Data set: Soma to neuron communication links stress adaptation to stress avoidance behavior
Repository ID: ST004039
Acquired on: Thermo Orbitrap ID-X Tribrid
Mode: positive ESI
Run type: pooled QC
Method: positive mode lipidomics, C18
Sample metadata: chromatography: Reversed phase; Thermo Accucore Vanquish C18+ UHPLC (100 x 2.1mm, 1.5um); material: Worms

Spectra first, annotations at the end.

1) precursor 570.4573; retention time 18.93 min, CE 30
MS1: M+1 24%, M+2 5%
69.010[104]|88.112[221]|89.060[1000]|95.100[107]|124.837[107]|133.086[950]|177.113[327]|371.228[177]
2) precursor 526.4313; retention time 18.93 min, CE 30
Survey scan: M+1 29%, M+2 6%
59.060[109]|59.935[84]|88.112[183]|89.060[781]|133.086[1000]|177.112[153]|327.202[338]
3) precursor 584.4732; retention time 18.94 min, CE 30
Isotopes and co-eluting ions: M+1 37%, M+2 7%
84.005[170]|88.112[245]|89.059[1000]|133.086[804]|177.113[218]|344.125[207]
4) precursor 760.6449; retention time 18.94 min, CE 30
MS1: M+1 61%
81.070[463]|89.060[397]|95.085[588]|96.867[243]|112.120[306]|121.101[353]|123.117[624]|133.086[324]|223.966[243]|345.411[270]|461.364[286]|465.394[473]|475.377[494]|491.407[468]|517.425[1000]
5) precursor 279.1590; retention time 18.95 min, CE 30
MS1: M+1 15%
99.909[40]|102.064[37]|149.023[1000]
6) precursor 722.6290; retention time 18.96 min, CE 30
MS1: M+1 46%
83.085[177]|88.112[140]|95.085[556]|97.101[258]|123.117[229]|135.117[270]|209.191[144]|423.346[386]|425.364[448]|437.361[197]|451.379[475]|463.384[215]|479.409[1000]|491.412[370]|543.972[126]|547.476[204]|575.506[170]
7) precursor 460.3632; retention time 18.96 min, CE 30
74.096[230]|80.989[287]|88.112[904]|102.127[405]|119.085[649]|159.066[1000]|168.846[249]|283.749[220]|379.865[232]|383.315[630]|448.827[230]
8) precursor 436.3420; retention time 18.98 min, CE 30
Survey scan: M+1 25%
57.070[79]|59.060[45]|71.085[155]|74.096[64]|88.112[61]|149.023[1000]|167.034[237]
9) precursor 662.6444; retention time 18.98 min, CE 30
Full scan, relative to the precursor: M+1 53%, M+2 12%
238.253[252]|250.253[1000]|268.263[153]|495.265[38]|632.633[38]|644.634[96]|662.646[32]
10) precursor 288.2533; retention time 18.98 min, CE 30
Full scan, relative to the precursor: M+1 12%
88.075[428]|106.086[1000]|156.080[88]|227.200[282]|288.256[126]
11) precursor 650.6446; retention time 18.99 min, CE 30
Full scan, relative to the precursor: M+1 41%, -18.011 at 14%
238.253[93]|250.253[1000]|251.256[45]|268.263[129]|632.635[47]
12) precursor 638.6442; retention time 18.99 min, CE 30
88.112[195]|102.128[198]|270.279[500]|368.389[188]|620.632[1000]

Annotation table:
1 (570.4573): The ion is C29H64NO9+. Confidence 0.97.
Assigned peaks: m/z 177.113 C8H17O4+; m/z 133.086 C6H13O3+; m/z 89.060 C4H9O2+
2 (526.4313): Ion C27H60NO8+, likely [M+NH4]+ of C27H56O8; structure open.
Assigned peaks: m/z 327.202 C14H31O8+ (C13H29N lost)
Possible structures for C27H56O8 [M+NH4]+ (probability): CCCCCCCCCCCCCOCCOCCOCCOCCOCCOCCOCCO 0.19; CCCCCCCCCCCC(C)OCCOCCOCCOCCOCCOCCOCCO (in silico) 0.10; other 0.71
3 (584.4732): The ion is C30H66NO9+.
Assigned peaks: m/z 133.086 C6H13O3+; m/z 89.059 C4H9O2+
4 (760.6449): Lipid: TG 44:4 (C47H82O6, [M+NH4]+).
Assigned peaks: m/z 517.425 C33H57O4+; m/z 491.407 C31H55O4+; m/z 475.377 C30H51O4+; m/z 123.117 C9H15+; m/z 121.101 C9H13+; m/z 95.085 C7H11+; m/z 81.070 C6H9+
5 (279.1590): The ion is C16H23O4+. Likely class: Benzene and substituted derivatives. Confidence 0.96.
Assigned peaks: m/z 149.023 C8H5O3+ (C8H18O lost)
Possible structures for C16H22O4 [M+H]+ (probability): Dibutyl phthalate, CCCCOC(=O)c1ccccc1C(=O)OCCCC 0.26; Octyl hydrogen phthalate, CCCCCCCCOC(=O)c1ccccc1C(=O)O 0.05; Diisobutyl phthalate, CC(C)COC(=O)c1ccccc1C(=O)OCC(C)C 0.04; other 0.65
6 (722.6290): Best ion formula, uncertain: C44H84NO6+.
Assigned peaks: m/z 479.409 C30H55O4+; m/z 437.361 C27H49O4+; m/z 423.346 C26H47O4+; m/z 209.191 C14H25O+; m/z 135.117 C10H15+; m/z 123.117 C9H15+; m/z 97.101 C7H13+; m/z 95.085 C7H11+; m/z 83.085 C6H11+
7 (460.3632): The ion is C25H50NO6+.
Assigned peaks: m/z 383.315 C23H43O4+ (C2H7NO2 lost); m/z 159.066 C7H11O4+; m/z 119.085 C9H11+
8 (436.3420): Ion C26H46NO4+, likely [M+NH4]+ of C26H42O4; structure open. Likely class: Benzene and substituted derivatives. Confidence 0.97.
Assigned peaks: m/z 167.034 C8H7O4+; m/z 149.023 C8H5O3+; m/z 71.085 C5H11+; m/z 57.070 C4H9+
9 (662.6444): The ion is C43H84NO3+. Confidence 1.00.
Assigned peaks: m/z 662.646 precursor; m/z 644.634 C43H82NO2+ (H2O lost); m/z 268.263 C17H34NO+; m/z 250.253 C17H32N+; m/z 238.253 C16H32N+
10 (288.2533): Lauryl diethanolamide, CCCCCCCCCCCC(=O)N(CCO)CCO or a close isomer (C16H33NO3, [M+H]+). Confidence 0.99.
Assigned peaks: m/z 288.256 precursor; m/z 227.200 C14H27O2+ (C2H7NO lost); m/z 106.086 C4H12NO2+ (C12H22O lost); m/z 88.075 C4H10NO+
Possible structures for C16H33NO3 [M+H]+ (probability): Lauryl diethanolamide, CCCCCCCCCCCC(=O)N(CCO)CCO 0.16; other 0.84
11 (650.6446): The ion is C42H84NO3+. Confidence 1.00.
Assigned peaks: m/z 268.263 C17H34NO+; m/z 250.253 C17H32N+; m/z 238.253 C16H32N+
12 (638.6442): Ion C41H84NO3+, likely [M+H]+ of C41H83NO3; structure open. Likely class: Sphingolipids. Confidence 0.99.
Assigned peaks: m/z 620.632 C41H82NO2+ (H2O lost); m/z 368.389 C24H50NO+; m/z 270.279 C17H36NO+; m/z 102.128 C6H16N+; m/z 88.112 C5H14N+
